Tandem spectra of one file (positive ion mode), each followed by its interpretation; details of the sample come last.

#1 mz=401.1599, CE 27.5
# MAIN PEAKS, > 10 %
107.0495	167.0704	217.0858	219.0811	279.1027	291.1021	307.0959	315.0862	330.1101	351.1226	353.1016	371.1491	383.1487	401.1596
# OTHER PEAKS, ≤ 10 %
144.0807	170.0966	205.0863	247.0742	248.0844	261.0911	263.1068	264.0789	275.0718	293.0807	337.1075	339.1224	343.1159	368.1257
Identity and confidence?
Ion formula C22H25O7+; adduct and structure open. Confidence 1.00.

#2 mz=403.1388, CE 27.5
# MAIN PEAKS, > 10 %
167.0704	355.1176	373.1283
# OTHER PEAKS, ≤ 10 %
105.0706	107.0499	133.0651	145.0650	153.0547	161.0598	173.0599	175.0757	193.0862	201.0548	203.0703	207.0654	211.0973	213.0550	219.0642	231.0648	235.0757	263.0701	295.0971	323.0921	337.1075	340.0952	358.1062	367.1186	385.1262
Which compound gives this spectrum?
Ion formula C21H23O8+; adduct and structure open. Confidence 0.98.
Ranked candidates for C21H22O8 [M+H]+: 0.19 COc1cc(C2Oc3c(OC)cc(C=CC(=O)O)cc3C2CO)cc(OC)c1O; 0.81 something else

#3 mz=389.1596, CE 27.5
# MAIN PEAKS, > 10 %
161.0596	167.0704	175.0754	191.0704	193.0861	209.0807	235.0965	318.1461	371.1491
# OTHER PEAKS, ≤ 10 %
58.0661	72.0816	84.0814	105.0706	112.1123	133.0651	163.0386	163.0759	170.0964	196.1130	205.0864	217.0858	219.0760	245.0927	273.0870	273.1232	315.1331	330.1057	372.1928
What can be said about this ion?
Ion formula C21H25O7+; adduct and structure open. Confidence 0.99.

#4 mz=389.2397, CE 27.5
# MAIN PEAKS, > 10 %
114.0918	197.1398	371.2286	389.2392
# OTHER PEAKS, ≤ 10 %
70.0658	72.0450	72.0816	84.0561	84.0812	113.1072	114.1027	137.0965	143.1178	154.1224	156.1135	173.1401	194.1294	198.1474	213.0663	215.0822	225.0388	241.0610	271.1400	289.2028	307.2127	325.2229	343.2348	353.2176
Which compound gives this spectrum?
C17H33N4O6+; most likely C17H32N4O6 as [M+H]+. No structure assigned. Confidence 0.94.

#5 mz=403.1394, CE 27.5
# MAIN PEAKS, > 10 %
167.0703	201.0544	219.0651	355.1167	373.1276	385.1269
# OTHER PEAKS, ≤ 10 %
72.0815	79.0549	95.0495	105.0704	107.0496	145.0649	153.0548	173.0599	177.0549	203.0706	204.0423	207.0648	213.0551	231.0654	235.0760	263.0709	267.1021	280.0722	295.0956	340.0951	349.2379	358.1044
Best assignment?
Ion formula C21H23O8+; adduct and structure open. Confidence 0.98.
Ranked candidates for C21H22O8 [M+H]+: 0.19 COc1cc(C2Oc3c(OC)cc(C=CC(=O)O)cc3C2CO)cc(OC)c1O; 0.81 something else

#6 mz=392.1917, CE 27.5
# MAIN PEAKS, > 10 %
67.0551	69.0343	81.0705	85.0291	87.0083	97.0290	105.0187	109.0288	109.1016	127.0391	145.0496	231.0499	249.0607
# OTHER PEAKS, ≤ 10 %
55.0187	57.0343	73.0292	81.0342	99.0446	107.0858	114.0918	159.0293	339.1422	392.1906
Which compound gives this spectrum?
C17H30NO9+; most likely C17H26O9 as [M+NH4]+. No structure assigned. Confidence 0.99.

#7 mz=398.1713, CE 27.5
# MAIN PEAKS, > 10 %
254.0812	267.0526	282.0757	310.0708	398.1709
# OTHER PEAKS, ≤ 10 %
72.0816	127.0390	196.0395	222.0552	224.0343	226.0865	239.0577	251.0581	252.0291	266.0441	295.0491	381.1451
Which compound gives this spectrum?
C21H24N3O5+; most likely C21H23N3O5 as [M+H]+. No structure assigned. Confidence 0.91.

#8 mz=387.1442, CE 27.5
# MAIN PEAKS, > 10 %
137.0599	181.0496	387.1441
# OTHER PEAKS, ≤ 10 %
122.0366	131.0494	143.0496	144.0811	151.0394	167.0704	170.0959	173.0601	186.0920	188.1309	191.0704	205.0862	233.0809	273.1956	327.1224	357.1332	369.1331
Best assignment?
C21H23O7+; most likely C21H22O7 as [M+H]+. No structure assigned. Confidence 0.73.

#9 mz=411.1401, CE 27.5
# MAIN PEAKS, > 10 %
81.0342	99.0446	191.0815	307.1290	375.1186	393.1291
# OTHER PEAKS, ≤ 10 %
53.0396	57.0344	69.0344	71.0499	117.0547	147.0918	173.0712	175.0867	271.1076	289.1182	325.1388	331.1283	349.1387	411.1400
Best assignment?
C18H23N2O9+; most likely C18H22N2O9 as [M+H]+. No structure assigned. Likely class: Diazanaphthalenes. Confidence 0.98.
Ranked candidates for C18H22N2O9 [M+H]+: 0.19 Cc1cc2[nH]c(=O)c(=O)n(CC(O)C(O)C(O)COC(=O)CC(=O)O)c2cc1C (in silico); 0.81 something else

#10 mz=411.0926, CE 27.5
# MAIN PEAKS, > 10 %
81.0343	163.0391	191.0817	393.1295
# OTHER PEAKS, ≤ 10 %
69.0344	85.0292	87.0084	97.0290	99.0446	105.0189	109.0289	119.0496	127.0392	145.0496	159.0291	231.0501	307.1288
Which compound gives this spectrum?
Ion formula C18H19O11+; adduct and structure open. Confidence 0.99.

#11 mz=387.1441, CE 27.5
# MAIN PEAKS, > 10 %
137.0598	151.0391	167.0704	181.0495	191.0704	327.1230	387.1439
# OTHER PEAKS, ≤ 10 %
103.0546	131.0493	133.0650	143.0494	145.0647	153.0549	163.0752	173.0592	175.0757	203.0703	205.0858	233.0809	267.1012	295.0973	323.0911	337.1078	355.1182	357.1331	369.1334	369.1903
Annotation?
Ion formula C21H23O7+; adduct and structure open. Confidence 1.00.

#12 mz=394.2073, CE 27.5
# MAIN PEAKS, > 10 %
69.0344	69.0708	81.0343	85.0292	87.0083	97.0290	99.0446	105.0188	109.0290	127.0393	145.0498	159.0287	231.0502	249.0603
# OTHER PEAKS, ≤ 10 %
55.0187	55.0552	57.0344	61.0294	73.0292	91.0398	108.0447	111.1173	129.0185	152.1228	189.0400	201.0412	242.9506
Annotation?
C17H32NO9+; most likely C17H28O9 as [M+NH4]+. No structure assigned. Confidence 0.99.
Ranked candidates for C17H28O9 [M+NH4]+: 0.14 C=CCCCCCCOC1OC(COC(=O)CC(=O)O)C(O)C(O)C1O (in silico); 0.86 something else

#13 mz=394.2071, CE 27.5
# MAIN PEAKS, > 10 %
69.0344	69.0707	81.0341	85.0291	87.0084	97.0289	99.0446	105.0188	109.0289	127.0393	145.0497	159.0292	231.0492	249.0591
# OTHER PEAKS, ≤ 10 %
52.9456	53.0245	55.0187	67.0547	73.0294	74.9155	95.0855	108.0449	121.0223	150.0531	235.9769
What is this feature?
C17H32NO9+; most likely C17H28O9 as [M+NH4]+. No structure assigned. Confidence 0.98.

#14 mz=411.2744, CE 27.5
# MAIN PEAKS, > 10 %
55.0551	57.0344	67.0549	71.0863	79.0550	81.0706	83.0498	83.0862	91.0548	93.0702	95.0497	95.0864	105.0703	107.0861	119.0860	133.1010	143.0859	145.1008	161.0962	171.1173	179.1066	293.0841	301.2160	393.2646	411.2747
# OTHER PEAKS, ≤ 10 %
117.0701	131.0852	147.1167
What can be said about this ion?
Ion formula C23H39O6+; adduct and structure open. Confidence 0.99.

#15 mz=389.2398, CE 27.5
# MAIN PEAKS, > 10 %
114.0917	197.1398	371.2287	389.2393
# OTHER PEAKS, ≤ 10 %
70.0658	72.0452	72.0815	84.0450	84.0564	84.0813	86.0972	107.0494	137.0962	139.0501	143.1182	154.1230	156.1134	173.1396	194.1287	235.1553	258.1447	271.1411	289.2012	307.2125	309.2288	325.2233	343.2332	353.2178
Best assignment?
C17H33N4O6+; most likely C17H32N4O6 as [M+H]+. No structure assigned. Confidence 0.94.

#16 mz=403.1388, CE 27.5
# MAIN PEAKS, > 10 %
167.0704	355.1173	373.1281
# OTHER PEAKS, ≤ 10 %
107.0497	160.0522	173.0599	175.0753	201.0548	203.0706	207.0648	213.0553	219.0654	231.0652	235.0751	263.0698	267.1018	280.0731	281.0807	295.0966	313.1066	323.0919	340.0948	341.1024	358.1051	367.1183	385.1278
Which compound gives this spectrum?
Ion formula C21H23O8+; adduct and structure open. Confidence 0.98.
Ranked candidates for C21H22O8 [M+H]+: 0.19 COc1cc(C2Oc3c(OC)cc(C=CC(=O)O)cc3C2CO)cc(OC)c1O; 0.81 something else

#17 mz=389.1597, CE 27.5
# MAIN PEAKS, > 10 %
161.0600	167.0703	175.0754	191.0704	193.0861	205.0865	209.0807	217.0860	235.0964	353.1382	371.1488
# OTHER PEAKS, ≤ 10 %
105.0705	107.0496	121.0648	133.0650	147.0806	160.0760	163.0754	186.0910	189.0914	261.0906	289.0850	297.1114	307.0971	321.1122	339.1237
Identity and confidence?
Ion formula C21H25O7+; adduct and structure open. Confidence 0.99.

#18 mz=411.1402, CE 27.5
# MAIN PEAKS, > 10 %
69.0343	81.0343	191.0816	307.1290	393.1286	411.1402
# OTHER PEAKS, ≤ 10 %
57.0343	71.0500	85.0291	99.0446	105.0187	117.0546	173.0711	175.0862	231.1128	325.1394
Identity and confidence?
C18H23N2O9+; most likely C18H22N2O9 as [M+H]+. No structure assigned. Confidence 0.97.
Ranked candidates for C18H22N2O9 [M+H]+: 0.19 Cc1cc2[nH]c(=O)c(=O)n(CC(O)C(O)C(O)COC(=O)CC(=O)O)c2cc1C (in silico); 0.81 something else

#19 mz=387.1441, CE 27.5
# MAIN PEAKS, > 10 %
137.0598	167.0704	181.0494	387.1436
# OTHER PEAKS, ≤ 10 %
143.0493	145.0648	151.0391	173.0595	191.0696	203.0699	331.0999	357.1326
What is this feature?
Ion formula C21H23O7+; adduct and structure open. Confidence 1.00.

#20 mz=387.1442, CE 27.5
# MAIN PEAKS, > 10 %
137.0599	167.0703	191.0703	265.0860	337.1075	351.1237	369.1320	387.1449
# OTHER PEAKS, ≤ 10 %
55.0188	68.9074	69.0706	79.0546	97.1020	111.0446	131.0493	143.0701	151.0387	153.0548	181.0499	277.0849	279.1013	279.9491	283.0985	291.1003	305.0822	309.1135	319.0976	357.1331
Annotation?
Ion formula C21H23O7+; adduct and structure open. Confidence 1.00.

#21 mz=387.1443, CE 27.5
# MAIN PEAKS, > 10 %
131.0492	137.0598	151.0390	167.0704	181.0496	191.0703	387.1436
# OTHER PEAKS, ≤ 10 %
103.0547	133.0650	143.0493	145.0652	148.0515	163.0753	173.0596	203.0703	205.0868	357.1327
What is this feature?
Ion formula C21H23O7+; adduct and structure open. Confidence 1.00.

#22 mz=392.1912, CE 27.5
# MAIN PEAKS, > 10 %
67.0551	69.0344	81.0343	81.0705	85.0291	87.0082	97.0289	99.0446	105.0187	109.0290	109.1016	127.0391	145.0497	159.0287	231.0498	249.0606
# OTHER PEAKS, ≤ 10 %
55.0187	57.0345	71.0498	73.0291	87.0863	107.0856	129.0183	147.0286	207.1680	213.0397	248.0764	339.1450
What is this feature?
C17H30NO9+; most likely C17H26O9 as [M+NH4]+. No structure assigned. Confidence 0.99.

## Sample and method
Species named by the depositors: Selaginella moellendorffii
Instrument: Q Exactive
Title: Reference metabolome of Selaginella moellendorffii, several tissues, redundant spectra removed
